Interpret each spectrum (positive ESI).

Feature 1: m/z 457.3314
strong (>30%): 203.1796 [C15H23+] 187.1482 [C14H19+] 411.3260 [C28H43O2+ (CH2O2 lost)] 189.1638 [C14H21+] 457.3316 [precursor] 393.3148 [C28H41O+ (CH2O2 + H2O lost)] 205.1587 [C14H21O+] 177.1640 [C13H21+] 163.1483 [C12H19+] 201.1638 [C15H21+]
Interpretation: Level 3: related to the [M+H]+ ion of Maslinic acid, CC1(C)CCC2(C(=O)O)CCC3(C)C(=CCC4C5(C)CC(O)C(O)C(C)(C)C5CCC43C)C2C1, with -CH4 (-16.0313 Da). Formula C29H44O4, [M+H]+. Treat the relationship as a lead only. Retention time: 335 s.

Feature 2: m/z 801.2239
strong (>30%): 317.0658 [C16H13O7+] 177.0547 [C10H9O3+] 323.1127 [C16H19O7+]
medium (5-30%): 83.0499 [C5H7O+] 287.0923 [C16H15O5+] 573.2224 556.0336
weak (<5%): 594.6182 621.6684 195.7686
Interpretation: C38H41O19+; most likely C38H40O19 as [M+H]+. No structure assigned. Class: Flavonoids. Retention time: 335 s.
Ranked candidates for C38H40O19 [M+H]+: 12% COc1cc(C=CC(=O)OC2C(C)OC(OCC3OC(Oc4c(-c5ccc(O)c(OC)c5)oc5cc(O)cc(O)c5c4=O)C(O)C(O)C3O)C(O)C2O)ccc1O (in silico); 3% COc1cc(C=CC(=O)OCC2OC(Oc3c(-c4ccc(O)c(OC)c4)oc4cc(O)cc(O)c4c3=O)C(OC3OC(C)C(O)C(O)C3O)C(O)C2O)ccc1O; 3% COc1cc(C=CC(=O)OC2C(OCC3OC(Oc4c(-c5ccc(O)c(OC)c5)oc5cc(O)cc(O)c5c4=O)C(O)C(O)C3O)OC(C)C(O)C2O)ccc1O (in silico); 82% not listed

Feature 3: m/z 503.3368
strong (>30%): 203.1795 [C15H23+] 457.3309 [C29H45O4+ (CH2O2 lost)] 439.3203 [C29H43O3+ (CH2O2 + H2O lost)]
medium (5-30%): 411.3257 [C28H43O2+ (C2H4O4 lost)] 393.3150 [C28H41O+] 173.1324 [C13H17+] 189.1637 [C14H21+] 191.1432 [C13H19O+] 175.1485 [C13H19+] 163.1479 [C12H19+]
Interpretation: The ion is C30H47O6+. Retention time: 336 s.

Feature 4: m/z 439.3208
strong (>30%): 203.1796 [C15H23+] 393.3153 [C28H41O+ (CH2O2 lost)] 439.3208 [precursor] 187.1484 [C14H19+] 189.1636 [C14H21+] 189.1273 [C13H17O+] 177.1637 [C13H21+]
medium (5-30%): 191.1432 [C13H19O+] 163.1481 [C12H19+] 95.0861 [C7H11+]
Interpretation: The ion is C29H43O3+. Retention time: 336 s.

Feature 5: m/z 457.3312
strong (>30%): 203.1796 [C15H23+] 187.1482 [C14H19+] 411.3259 [C28H43O2+ (CH2O2 lost)] 189.1638 [C14H21+] 457.3308 [precursor] 393.3151 [C28H41O+ (CH2O2 + H2O lost)] 177.1637 [C13H21+] 205.1587 [C14H21O+] 201.1638 [C15H21+] 163.1482 [C12H19+]
Interpretation: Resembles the [M+H]+ spectrum of Maslinic acid (CC1(C)CCC2(C(=O)O)CCC3(C)C(=CCC4C5(C)CC(O)C(O)C(C)(C)C5CCC43C)C2C1, m/z 473.3625); the precursor differs by -CH4. Formula C29H44O4, [M+H]+. The link is tentative. May be an in-source fragment of scan 3. Retention time: 336 s.

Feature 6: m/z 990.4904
strong (>30%): 457.3312 [C29H45O4+] 439.3204 [C29H43O3+] 411.3260 [C28H43O2+]
medium (5-30%): 203.1795 [C15H23+] 393.3145 [C28H41O+] 421.3098 [C29H41O2+] 395.3315 [C28H43O+] 187.1482 [C14H19+] 413.3418 [C28H45O2+] 141.0181 [C6H5O4+]
Interpretation: C47H76NO21+; most likely C47H72O21 as [M+NH4]+. No structure assigned. Retention time: 336 s.

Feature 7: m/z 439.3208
strong (>30%): 203.1797 [C15H23+] 439.3197 [precursor] 393.3156 [C28H41O+ (CH2O2 lost)] 187.1484 [C14H19+] 189.1633 [C14H21+] 177.1638 [C13H21+] 191.1422 [C13H19O+] 189.1274 [C13H17O+]
medium (5-30%): 163.1481 [C12H19+] 421.3109 [C29H41O2+ (H2O lost)]
Interpretation: The ion is C29H43O3+. Retention time: 337 s.

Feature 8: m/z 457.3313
strong (>30%): 203.1793 [C15H23+] 411.3253 [C28H43O2+ (CH2O2 lost)] 393.3152 [C28H41O+ (CH2O2 + H2O lost)] 187.1482 [C14H19+] 189.1638 [C14H21+] 457.3306 [precursor] 177.1640 [C13H21+] 201.1638 [C15H21+] 205.1588 [C14H21O+] 163.1479 [C12H19+]
Interpretation: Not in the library, but it fragments like Maslinic acid (CC1(C)CCC2(C(=O)O)CCC3(C)C(=CCC4C5(C)CC(O)C(O)C(C)(C)C5CCC43C)C2C1) offset by -16.0313 = -CH4. So [M+H]+ of C29H44O4. The formula is firmer than the structure. May be an in-source fragment of scan 3. Retention time: 337 s.

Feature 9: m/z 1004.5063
strong (>30%): 457.3311 [C29H45O4+] 439.3220 [C29H43O3+] 85.0289 [C4H5O2+]
medium (5-30%): 411.3246 393.3145 [C28H41O+] 203.1793 [C15H23+] 129.0546 [C6H9O3+] 111.0445 [C6H7O2+] 421.3099 [C29H41O2+] 187.1485 [C14H19+]
Interpretation: C48H78NO21+; most likely C48H74O21 as [M+NH4]+. No structure assigned. Retention time: 337 s.

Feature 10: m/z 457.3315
strong (>30%): 203.1795 [C15H23+] 187.1483 [C14H19+] 411.3255 [C28H43O2+ (CH2O2 lost)] 189.1640 [C14H21+] 457.3314 [precursor] 177.1638 [C13H21+] 393.3149 [C28H41O+ (CH2O2 + H2O lost)] 201.1636 [C15H21+] 205.1586 [C14H21O+] 163.1481 [C12H19+]
Interpretation: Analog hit: Maslinic acid | CC1(C)CCC2(C(=O)O)CCC3(C)C(=CCC4C5(C)CC(O)C(O)C(C)(C)C5CCC43C)C2C1 | [M+H]+ | delta -16.0313 | -CH4. So [M+H]+ of C29H44O4. The link is tentative. Possibly an in-source product of scan 6. Retention time: 338 s.

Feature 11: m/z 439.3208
strong (>30%): 203.1794 [C15H23+] 393.3154 [C28H41O+ (CH2O2 lost)] 439.3205 [precursor] 187.1482 [C14H19+] 177.1636 [C13H21+] 189.1637 [C14H21+] 189.1275 [C13H17O+] 191.1432 [C13H19O+] 175.1481 [C13H19+] 173.1326 [C13H17+]
Interpretation: The ion is C29H43O3+. Retention time: 338 s.

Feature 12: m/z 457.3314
strong (>30%): 203.1796 [C15H23+] 411.3259 [C28H43O2+ (CH2O2 lost)] 187.1483 [C14H19+] 189.1639 [C14H21+] 457.3311 [precursor] 393.3149 [C28H41O+ (CH2O2 + H2O lost)] 177.1639 [C13H21+] 163.1483 [C12H19+]
medium (5-30%): 205.1587 [C14H21O+] 201.1641 [C15H21+]
Interpretation: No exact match. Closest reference: Maslinic acid, CC1(C)CCC2(C(=O)O)CCC3(C)C(=CCC4C5(C)CC(O)C(O)C(C)(C)C5CCC43C)C2C1 ([M+H]+ 473.3625), shifted by -16.0313 (-CH4). Formula C29H44O4, [M+H]+. The scaffold is a hypothesis. Retention time: 342 s.

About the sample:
Sample origin: Celosia argentea
Instrument: Orbitrap Fusion
Preparation in this study: Methanolic extracts of plant tissue analysed on an Orbitrap Fusion mass spectrometer.
Extract: methanol
Material: flower
Method: Orbitrap Fusion
Study: Moroidin producing plant extracts
Accession: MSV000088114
